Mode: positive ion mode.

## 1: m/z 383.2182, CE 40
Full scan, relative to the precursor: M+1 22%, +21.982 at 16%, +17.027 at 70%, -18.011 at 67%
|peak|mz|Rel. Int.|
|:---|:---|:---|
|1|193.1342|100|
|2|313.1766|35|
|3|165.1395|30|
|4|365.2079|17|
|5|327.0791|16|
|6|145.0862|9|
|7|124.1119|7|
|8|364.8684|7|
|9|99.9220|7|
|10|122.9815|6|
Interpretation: Level 4: C19H30N2O6 | [M+H]+. tR 21.3 min.
Peak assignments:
365.2079 C19H29N2O5+ (loss of H2O)
313.1766 C15H25N2O5+ (loss of C4H6O)
193.1342 C11H17N2O+
165.1395 C10H17N2+
145.0862 C7H13O3+
124.1119 C8H14N+

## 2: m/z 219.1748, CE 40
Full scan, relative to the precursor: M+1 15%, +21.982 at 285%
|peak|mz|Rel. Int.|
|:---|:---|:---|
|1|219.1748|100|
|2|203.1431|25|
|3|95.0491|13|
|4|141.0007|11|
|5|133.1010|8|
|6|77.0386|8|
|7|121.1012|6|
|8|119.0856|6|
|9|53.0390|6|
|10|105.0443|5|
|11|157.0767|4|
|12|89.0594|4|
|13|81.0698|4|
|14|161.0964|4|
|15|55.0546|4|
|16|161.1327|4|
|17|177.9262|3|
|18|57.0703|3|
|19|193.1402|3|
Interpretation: Ion formula C15H23O+; adduct and structure open. tR 21.3 min.
Ranked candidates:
3,5-Di-tert-butyl-4-hydroxybenzyl alcohol, CC(C)(C)c1cc(CO)cc(C(C)(C)C)c1O as [M+H-H2O]+: 0.19
Muurolladie-3-One, CC1=CC2C(CC1=O)C(C)=CCC2C(C)C as [M+H]+: 0.04
none of these: 0.77
Peak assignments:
219.1748 precursor
203.1431 C14H19O+ (loss of CH4)
161.1327 C12H17+ (loss of C3H6O)
161.0964 C11H13O+ (loss of C4H10)
133.1010 C10H13+ (loss of C5H10O)
121.1012 C9H13+ (loss of C6H10O)
119.0856 C9H11+
95.0491 C6H7O+
81.0698 C6H9+
77.0386 C6H5+
57.0703 C4H9+
55.0546 C4H7+
53.0390 C4H5+

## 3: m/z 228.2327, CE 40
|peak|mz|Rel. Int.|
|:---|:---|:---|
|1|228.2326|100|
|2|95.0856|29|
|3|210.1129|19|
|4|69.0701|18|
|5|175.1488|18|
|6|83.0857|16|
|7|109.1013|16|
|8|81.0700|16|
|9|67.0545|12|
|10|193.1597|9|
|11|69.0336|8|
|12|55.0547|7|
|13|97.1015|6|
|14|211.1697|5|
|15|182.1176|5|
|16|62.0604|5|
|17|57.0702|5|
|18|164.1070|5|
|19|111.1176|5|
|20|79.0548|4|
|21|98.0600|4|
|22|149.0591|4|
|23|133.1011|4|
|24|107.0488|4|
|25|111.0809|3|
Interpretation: Ion C14H30NO+, likely [M+H]+ of C14H29NO; structure open. tR 21.3 min.
Ranked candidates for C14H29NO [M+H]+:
2-aminotetradec-3-en-1-ol, CCCCCCCCCCC=CC(N)CO: 0.13
none of these: 0.87
Peak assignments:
228.2326 precursor
111.1176 C8H15+
111.0809 C7H11O+
109.1013 C8H13+
97.1015 C7H13+
95.0856 C7H11+
83.0857 C6H11+
81.0700 C6H9+
79.0548 C6H7+
69.0701 C5H9+
69.0336 C4H5O+
67.0545 C5H7+
62.0604 C2H8NO+
57.0702 C4H9+
55.0547 C4H7+

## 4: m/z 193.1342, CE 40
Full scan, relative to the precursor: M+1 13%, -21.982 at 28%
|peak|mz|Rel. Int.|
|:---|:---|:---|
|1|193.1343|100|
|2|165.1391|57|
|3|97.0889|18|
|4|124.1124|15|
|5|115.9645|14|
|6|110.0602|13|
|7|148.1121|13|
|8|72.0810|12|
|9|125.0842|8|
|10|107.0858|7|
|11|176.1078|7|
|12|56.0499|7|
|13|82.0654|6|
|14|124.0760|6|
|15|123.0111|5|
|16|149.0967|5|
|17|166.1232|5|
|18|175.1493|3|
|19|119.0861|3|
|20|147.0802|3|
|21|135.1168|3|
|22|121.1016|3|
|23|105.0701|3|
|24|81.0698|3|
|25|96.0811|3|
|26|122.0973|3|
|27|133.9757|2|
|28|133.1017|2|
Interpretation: Ion formula C11H17N2O+; adduct and structure open. tR 21.3 min.
Peak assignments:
193.1343 precursor
176.1078 C11H14NO+ (loss of NH3)
166.1232 C10H16NO+ (loss of HCN)
165.1391 C10H17N2+ (loss of CO)
149.0967 C10H13O+ (loss of CH4N2)
148.1121 C10H14N+ (loss of CH3NO)
147.0802 C10H11O+ (loss of CH6N2)
135.1168 C10H15+ (loss of CH2N2O)
133.1017 C10H13+ (loss of CH4N2O)
124.1124 C8H14N+ (loss of C3H3NO)
124.0760 C7H10NO+ (loss of C4H7N)
122.0973 C8H12N+ (loss of C3H5NO)
121.1016 C9H13+ (loss of C2H4N2O)
119.0861 C9H11+ (loss of C2H6N2O)
110.0602 C6H8NO+ (loss of C5H9N)
107.0858 C8H11+ (loss of C3H6N2O)
105.0701 C8H9+ (loss of C3H8N2O)
96.0811 C6H10N+ (loss of C5H7NO)
82.0654 C5H8N+
81.0698 C6H9+
72.0810 C4H10N+
56.0499 C3H6N+

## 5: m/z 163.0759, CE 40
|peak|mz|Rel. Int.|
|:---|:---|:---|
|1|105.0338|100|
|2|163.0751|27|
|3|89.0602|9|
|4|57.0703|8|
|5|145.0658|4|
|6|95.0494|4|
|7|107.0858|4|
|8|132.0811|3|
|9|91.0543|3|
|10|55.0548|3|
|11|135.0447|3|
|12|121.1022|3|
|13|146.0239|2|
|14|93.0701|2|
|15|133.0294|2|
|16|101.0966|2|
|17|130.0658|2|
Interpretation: Ion formula C10H11O2+; adduct and structure open. tR 21.3 min.
Ranked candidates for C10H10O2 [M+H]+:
Benzoylacetone, CC(=O)CC(=O)c1ccccc1: 0.48
Allyl benzoate, C=CCOC(=O)c1ccccc1: 0.10
none of these: 0.42
Peak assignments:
163.0751 precursor
145.0658 C10H9O+ (loss of H2O)
105.0338 C7H5O+ (loss of C3H6O)

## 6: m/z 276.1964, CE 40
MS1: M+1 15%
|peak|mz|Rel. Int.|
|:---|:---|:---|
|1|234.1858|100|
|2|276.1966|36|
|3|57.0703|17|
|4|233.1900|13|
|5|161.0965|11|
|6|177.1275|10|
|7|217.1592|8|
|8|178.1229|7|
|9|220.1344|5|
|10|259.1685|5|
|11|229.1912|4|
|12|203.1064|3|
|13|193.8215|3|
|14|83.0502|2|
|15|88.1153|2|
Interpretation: Ion formula C17H26NO2+; adduct and structure open. tR 21.3 min.
Ranked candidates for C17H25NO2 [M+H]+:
CC(C)(C)c1cc(C2CC(=O)N2)cc(C(C)(C)C)c1O (in silico): 0.10
3-(3,5-ditert-butyl-2-hydroxyphenyl)prop-2-enamide, CC(C)(C)c1cc(C=CC(N)=O)c(O)c(C(C)(C)C)c1: 0.03
none of these: 0.87
Peak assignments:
276.1966 precursor
234.1858 C15H24NO+ (loss of C2H2O)
233.1900 C16H25O+ (loss of HNCO)
220.1344 C13H18NO2+ (loss of C4H8)
217.1592 C15H21O+ (loss of C2H5NO)
178.1229 C11H16NO+ (loss of C6H10O)
177.1275 C12H17O+ (loss of C5H9NO)
161.0965 C11H13O+
57.0703 C4H9+

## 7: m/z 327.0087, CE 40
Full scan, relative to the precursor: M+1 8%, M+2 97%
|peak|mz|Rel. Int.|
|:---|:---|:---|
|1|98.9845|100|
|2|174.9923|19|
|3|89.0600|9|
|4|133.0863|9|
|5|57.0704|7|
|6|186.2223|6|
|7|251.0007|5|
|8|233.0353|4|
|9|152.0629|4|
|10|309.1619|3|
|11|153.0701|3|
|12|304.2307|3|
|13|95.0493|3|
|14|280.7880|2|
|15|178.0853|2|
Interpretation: Ion formula C9H19Cl3O4P+; adduct and structure open. Class: Organic phosphoric acids and derivatives. tR 21.3 min.
Ranked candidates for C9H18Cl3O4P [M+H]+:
Tris(1-chloro-2-propyl)phosphate, CC(CCl)OP(=O)(OC(C)CCl)OC(C)CCl: 0.28
bis(1-chloropropan-2-yl) 2-chloropropyl phosphate, CC(Cl)COP(=O)(OC(C)CCl)OC(C)CCl: 0.05
Tris(2-chloropropyl) phosphate, CC(Cl)COP(=O)(OCC(C)Cl)OCC(C)Cl: 0.04
none of these: 0.63
Peak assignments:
57.0704 C4H9+

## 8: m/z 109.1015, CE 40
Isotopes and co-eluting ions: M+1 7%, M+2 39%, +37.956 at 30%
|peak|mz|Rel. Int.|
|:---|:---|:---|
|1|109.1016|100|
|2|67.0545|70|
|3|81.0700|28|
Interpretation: Ion formula C8H13+; adduct and structure open. tR 21.3 min.
Peak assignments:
109.1016 precursor
81.0700 C6H9+ (loss of C2H4)
67.0545 C5H7+ (loss of C3H6)

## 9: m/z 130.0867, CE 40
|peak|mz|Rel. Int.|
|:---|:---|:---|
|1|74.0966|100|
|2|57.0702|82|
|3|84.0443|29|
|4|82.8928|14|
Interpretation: Ion C6H12NO2+, likely [M+H]+ of C6H11NO2; structure open. tR 21.3 min.
Ranked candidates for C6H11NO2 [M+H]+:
Pipecolic acid, O=C(O)C1CCCCN1: 0.38
N-(2-methylpropyl)-2-oxoacetamide, CC(C)CNC(=O)C=O: 0.04
none of these: 0.58
Peak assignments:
84.0443 C4H6NO+ (loss of C2H6O)
74.0966 C4H12N+ (loss of C2O2)
57.0702 C4H9+ (loss of C2H3NO2)

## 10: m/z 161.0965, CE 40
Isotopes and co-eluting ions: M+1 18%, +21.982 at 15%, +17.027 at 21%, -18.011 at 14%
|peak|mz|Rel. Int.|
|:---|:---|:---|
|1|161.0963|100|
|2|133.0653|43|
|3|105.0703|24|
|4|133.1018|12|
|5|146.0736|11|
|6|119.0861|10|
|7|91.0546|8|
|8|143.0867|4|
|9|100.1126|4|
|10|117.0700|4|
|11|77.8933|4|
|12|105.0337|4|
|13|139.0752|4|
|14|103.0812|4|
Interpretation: Ion formula C11H13O+; adduct and structure open. May be an in-source fragment. tR 21.3 min.
Peak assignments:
161.0963 precursor
146.0736 C10H10O+•
143.0867 C11H11+ (loss of H2O)
133.1018 C10H13+ (loss of CO)
133.0653 C9H9O+ (loss of C2H4)
119.0861 C9H11+ (loss of C2H2O)
117.0700 C9H9+ (loss of C2H4O)
105.0703 C8H9+ (loss of C3H4O)
105.0337 C7H5O+ (loss of C4H8)
91.0546 C7H7+ (loss of C4H6O)

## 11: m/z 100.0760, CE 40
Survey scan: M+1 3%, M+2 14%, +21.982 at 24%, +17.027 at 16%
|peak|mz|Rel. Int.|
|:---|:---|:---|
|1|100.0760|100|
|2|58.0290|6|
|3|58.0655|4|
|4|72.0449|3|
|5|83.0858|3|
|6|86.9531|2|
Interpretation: Ion formula C5H10NO+; adduct and structure open. tR 21.3 min.
Peak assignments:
100.0760 precursor
72.0449 C3H6NO+ (loss of C2H4)
58.0655 C3H8N+ (loss of C2H2O)
58.0290 C2H4NO+ (loss of C3H6)

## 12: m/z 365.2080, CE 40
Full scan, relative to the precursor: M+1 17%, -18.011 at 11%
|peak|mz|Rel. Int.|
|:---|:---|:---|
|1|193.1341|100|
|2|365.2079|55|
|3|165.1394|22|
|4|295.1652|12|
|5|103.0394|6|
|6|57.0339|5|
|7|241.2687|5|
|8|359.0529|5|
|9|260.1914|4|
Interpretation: Level 4: C19H29N2O5+. tR 21.3 min.
Peak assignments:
365.2079 precursor
295.1652 C15H23N2O4+ (loss of C4H6O)
193.1341 C11H17N2O+
165.1394 C10H17N2+
103.0394 C4H7O3+
57.0339 C3H5O+

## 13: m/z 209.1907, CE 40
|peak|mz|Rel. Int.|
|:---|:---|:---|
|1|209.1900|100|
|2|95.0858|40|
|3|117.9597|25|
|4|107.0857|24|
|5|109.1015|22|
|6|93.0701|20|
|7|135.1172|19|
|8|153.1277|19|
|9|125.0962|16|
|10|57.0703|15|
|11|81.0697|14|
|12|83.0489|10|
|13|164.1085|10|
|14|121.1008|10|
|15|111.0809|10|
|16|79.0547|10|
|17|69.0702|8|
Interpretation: Ion formula C14H25O+; adduct and structure open. tR 21.3 min.
Peak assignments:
209.1900 precursor
153.1277 C10H17O+ (loss of C4H8)
135.1172 C10H15+ (loss of C4H10O)
125.0962 C8H13O+ (loss of C6H12)
121.1008 C9H13+ (loss of C5H12O)
111.0809 C7H11O+ (loss of C7H14)
109.1015 C8H13+
107.0857 C8H11+
95.0858 C7H11+
93.0701 C7H9+
83.0489 C5H7O+
81.0697 C6H9+
79.0547 C6H7+
69.0702 C5H9+
57.0703 C4H9+

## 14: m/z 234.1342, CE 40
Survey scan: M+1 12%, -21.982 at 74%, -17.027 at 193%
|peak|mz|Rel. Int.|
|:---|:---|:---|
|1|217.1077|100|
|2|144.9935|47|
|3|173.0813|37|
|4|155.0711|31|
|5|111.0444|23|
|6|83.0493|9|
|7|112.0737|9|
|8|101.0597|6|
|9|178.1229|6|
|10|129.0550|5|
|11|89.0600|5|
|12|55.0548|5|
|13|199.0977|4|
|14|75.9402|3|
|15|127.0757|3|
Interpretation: Ion formula C10H20NO5+; adduct and structure open. tR 21.3 min.
Peak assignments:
217.1077 C10H17O5+ (loss of NH3)
173.0813 C8H13O4+ (loss of C2H7NO)
155.0711 C8H11O3+ (loss of C2H9NO2)
129.0550 C6H9O3+
111.0444 C6H7O2+
101.0597 C5H9O2+
89.0600 C4H9O2+
83.0493 C5H7O+
55.0548 C4H7+

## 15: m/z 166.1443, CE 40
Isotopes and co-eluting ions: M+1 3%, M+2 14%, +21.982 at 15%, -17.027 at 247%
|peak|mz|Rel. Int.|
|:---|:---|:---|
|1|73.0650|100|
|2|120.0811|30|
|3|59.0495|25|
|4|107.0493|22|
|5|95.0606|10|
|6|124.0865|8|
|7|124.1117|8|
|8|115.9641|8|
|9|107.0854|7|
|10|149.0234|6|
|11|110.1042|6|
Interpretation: Ion C7H20NO3+, likely [M+NH4]+ of C7H16O3; structure open. Class: Organooxygen compounds. tR 21.4 min.
Ranked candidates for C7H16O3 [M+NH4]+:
1-(1-methoxypropan-2-yloxy)propan-2-ol, COCC(C)OCC(C)O: 0.14
1-(2-methoxypropoxy)propan-2-ol, COC(C)COCC(C)O: 0.04
2-(1-methoxypropan-2-yloxy)propan-1-ol, COCC(C)OC(C)CO: 0.04
1-ethoxy-2-(2-methoxyethoxy)ethane, CCOCCOCCOC: 0.03
none of these: 0.75
Peak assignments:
73.0650 C4H9O+ (loss of C3H11NO2)
59.0495 C3H7O+

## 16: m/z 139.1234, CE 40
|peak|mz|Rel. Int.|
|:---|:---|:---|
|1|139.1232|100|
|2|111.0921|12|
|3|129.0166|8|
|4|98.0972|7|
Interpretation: Ion formula C8H15N2+; adduct and structure open. tR 21.4 min.
Peak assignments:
139.1232 precursor
111.0921 C6H11N2+ (loss of C2H4)
98.0972 C6H12N+ (loss of C2H3N)

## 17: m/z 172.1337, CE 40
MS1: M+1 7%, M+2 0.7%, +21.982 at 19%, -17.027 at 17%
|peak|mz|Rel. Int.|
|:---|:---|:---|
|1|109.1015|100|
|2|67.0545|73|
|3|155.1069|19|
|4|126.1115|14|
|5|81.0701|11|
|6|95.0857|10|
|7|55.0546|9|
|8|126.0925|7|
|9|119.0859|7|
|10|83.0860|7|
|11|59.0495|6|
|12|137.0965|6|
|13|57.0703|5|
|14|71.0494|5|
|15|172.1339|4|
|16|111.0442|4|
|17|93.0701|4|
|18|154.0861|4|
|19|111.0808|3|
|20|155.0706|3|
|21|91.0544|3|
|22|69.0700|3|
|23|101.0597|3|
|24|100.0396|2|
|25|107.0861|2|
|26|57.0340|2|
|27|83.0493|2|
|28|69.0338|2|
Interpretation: Ion formula C9H18NO2+; adduct and structure open. tR 21.4 min.
Peak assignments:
172.1339 precursor
155.1069 C9H15O2+ (loss of NH3)
137.0965 C9H13O+ (loss of H2O + NH3)
119.0859 C9H11+ (loss of 2 H2O + NH3)
109.1015 C8H13+ (loss of CH5NO2)
95.0857 C7H11+ (loss of C2H7NO2)
83.0860 C6H11+ (loss of C3H7NO2)
81.0701 C6H9+ (loss of C3H9NO2)
71.0494 C4H7O+
67.0545 C5H7+
59.0495 C3H7O+
57.0703 C4H9+
55.0546 C4H7+

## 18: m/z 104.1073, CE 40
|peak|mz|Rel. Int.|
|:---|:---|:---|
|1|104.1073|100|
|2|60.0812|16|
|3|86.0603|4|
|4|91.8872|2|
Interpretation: Ion formula C5H14NO+; adduct and structure open. tR 21.4 min.
Peak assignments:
104.1073 precursor
60.0812 C3H10N+ (loss of C2H4O)

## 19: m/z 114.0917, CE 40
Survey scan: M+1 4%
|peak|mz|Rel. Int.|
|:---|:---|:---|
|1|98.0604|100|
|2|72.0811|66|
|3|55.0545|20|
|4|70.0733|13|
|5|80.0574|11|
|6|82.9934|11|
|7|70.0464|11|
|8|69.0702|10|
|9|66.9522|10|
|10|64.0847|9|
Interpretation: Ion C6H12NO+, likely [M+H]+ of C6H11NO; structure open. tR 21.4 min.
Ranked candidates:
Caprolactam, OC1=NCCCCC1 as [M+H]+: 0.28
beta-Homovaline, CC(C)C(N)CC(=O)O as [M+H-H2O]+: 0.07
none of these: 0.65
Peak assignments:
98.0604 C5H8NO+ (loss of CH4)
72.0811 C4H10N+ (loss of C2H2O)
69.0702 C5H9+ (loss of CH3NO)
55.0545 C4H7+ (loss of C2H5NO)

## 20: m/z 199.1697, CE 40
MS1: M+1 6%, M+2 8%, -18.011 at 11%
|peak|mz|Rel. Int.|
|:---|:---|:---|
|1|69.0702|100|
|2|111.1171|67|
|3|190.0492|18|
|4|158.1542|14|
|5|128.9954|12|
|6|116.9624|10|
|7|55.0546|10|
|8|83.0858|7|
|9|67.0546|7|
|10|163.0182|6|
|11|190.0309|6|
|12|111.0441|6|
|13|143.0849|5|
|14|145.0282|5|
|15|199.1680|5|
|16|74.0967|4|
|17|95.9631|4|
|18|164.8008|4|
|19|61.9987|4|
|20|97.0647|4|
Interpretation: Ion formula C12H23O2+; adduct and structure open. tR 21.4 min.
Peak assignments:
199.1680 precursor
111.1171 C8H15+ (loss of C4H8O2)
83.0858 C6H11+
69.0702 C5H9+
67.0546 C5H7+
55.0546 C4H7+

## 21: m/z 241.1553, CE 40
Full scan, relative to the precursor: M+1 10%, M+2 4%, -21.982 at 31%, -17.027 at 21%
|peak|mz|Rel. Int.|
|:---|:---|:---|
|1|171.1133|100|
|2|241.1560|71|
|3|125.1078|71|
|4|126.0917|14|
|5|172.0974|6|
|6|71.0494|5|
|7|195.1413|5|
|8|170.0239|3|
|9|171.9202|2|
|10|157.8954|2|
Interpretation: Ion formula C12H21N2O3+; adduct and structure open. Class: Carboxylic acids and derivatives. tR 21.4 min.
Peak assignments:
241.1560 precursor
172.0974 C8H14NO3+ (loss of C4H7N)
171.1133 C8H15N2O2+ (loss of C4H6O)
126.0917 C7H12NO+
125.1078 C7H13N2+
71.0494 C4H7O+

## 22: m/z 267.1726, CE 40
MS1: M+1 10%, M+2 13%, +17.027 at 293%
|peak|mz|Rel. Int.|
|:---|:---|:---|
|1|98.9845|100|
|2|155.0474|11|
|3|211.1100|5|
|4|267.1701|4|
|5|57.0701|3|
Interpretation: Best structure, with high confidence: Tributyl phosphate, CCCCOP(=O)(OCCCC)OCCCC (C12H27O4P, [M+H]+). Class: Organic phosphoric acids and derivatives. tR 21.4 min.
Ranked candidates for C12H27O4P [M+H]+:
Tributyl phosphate, CCCCOP(=O)(OCCCC)OCCCC: 0.92
none of these: 0.08
Peak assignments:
267.1701 precursor
211.1100 C8H20O4P+ from *OP(=O)(OCCCC)OCCCC
155.0474 C4H12O4P+
98.9845 H4O4P+

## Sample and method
Instrument: Thermo Q Exactive HF-X Orbitrap
Preparation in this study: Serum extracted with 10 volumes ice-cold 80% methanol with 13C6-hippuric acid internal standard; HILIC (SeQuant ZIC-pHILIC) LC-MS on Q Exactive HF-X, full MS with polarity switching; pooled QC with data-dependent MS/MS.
Run type: pooled QC
Method: positive ion data-dependent MS/MS
Sample: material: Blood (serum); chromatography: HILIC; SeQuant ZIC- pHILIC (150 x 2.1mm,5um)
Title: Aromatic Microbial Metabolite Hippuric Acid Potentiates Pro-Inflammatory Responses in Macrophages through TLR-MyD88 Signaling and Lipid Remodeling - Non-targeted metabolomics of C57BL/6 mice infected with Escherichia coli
